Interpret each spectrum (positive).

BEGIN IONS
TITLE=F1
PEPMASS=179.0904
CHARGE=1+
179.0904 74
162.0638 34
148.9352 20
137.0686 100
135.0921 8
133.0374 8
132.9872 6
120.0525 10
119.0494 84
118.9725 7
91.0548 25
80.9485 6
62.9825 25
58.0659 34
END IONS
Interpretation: Ion formula C6H12N4NaO+; adduct and structure open. Another ion of the same compound would help confirm this. Eluted at 0.3 min.

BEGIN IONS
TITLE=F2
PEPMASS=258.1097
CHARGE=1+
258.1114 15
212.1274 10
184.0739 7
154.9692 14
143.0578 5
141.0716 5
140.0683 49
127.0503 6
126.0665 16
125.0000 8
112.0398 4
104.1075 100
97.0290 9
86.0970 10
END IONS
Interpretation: Peaks explained: 184.0739 C5H15NO4P+, 125.0000 C2H6O4P+, 112.0398 C5H6NO2+, 104.1075 C5H14NO+, 97.0290 C5H5O2+, 86.0970 C5H12N+. Ion formula C8H21NO6P+; adduct and structure open. Likely class: Glycerophospholipids. Eluted at 0.4 min.

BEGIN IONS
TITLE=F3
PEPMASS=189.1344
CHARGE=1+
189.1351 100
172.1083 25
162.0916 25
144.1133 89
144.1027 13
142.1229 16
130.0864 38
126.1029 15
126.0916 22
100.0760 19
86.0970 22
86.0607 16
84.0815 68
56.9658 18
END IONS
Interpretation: Main product ions: 144.1133 C6H14N3O+, 84.0815 C5H10N+. Level 3: C7H16N4O2 | [M+H]+ | Homoarginine or isomer | N=C(N)NCCCCC(N)C(=O)O. Compound class: Organic acids and derivatives > Carboxylic acids and derivatives. Eluted at 0.4 min.

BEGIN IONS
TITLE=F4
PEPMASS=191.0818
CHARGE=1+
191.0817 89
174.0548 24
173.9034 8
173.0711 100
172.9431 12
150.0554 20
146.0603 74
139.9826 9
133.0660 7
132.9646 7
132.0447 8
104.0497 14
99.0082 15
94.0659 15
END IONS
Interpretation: Peaks explained: 174.0548 C10H8NO2+, 173.0711 C10H9N2O+, 150.0554 C8H8NO2+, 146.0603 C9H8NO+, 104.0497 C7H6N+, 94.0659 C6H8N+. Ion formula C10H11N2O2+; adduct and structure open. Eluted at 0.6 min.
Possible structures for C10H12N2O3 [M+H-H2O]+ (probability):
Kynurenine, Nc1ccccc1C(=O)CC(N)C(=O)O: 17%
other: 83%

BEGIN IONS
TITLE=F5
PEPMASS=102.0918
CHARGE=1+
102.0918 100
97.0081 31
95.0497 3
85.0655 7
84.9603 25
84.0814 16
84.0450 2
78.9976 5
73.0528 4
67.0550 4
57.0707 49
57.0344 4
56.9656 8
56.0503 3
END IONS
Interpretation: Peaks explained: 84.0814 C5H10N+, 57.0707 C4H9+. Ion formula C5H12NO+; adduct and structure open. Eluted at 0.7 min.

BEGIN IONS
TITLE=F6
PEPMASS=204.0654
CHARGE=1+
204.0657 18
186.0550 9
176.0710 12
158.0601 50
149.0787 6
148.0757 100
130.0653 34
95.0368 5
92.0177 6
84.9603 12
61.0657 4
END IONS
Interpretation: Assigned ions: 186.0550 C11H8NO2+, 176.0710 C10H10NO2+, 158.0601 C10H8NO+, 148.0757 C9H10NO+, 130.0653 C9H8N+. Likely formula C11H9NO3 ([M+H]+, ion C11H10NO3+). Eluted at 2.9 min.
Possible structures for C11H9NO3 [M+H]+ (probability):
Indole-3-pyrubate, O=C(O)C(=O)Cc1c[nH]c2ccccc12: 18%
other: 82%

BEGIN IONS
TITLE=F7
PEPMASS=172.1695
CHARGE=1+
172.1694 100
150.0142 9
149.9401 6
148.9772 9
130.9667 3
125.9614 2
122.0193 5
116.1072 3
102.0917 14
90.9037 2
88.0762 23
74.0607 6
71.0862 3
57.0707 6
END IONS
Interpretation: Fragments: 102.0917 C5H12NO+, 88.0762 C4H10NO+, 57.0707 C4H9+. Likely formula C10H21NO ([M+H]+, ion C10H22NO+). Eluted at 5.1 min.
Possible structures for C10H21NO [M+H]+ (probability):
Decanamide, CCCCCCCCCC(N)=O: 48%
other: 52%

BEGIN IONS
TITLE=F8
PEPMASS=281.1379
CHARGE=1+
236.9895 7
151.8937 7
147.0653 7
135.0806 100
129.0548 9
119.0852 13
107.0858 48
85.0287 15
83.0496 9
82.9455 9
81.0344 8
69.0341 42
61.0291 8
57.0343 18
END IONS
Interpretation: Fragments: 135.0806 C9H11O+, 119.0852 C9H11+, 107.0858 C8H11+, 85.0287 C4H5O2+, 69.0341 C4H5O+, 57.0343 C3H5O+. Ion formula C15H21O5+; adduct and structure open. Eluted at 5.6 min.
Possible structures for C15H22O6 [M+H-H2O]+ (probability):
Cc1ccc(C2OC(CO)C(O)C(C(O)CO)O2)cc1C: 27%
Cc1ccc(C2OCC(O)C(C(O)C(O)CO)O2)cc1C: 9%
Cc1ccc(C2OCC(O)C(C(O)C(O)CO)O2)c(C)c1: 7%
other: 57%

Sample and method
Organism: Rattus norvegicus
MS platform: Q Exactive
Treatment: control diet
Extract: methanol-water methanol-water (4:1)
Sleep: ad libitum
Method: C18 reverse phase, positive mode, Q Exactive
Time: time point 4
Latitude and longitude as deposited: 42.06 N, 87.67 W
Strain: Sprague Dawley
Material: blood plasma
Study: ONR Primary - Stool and Plasma
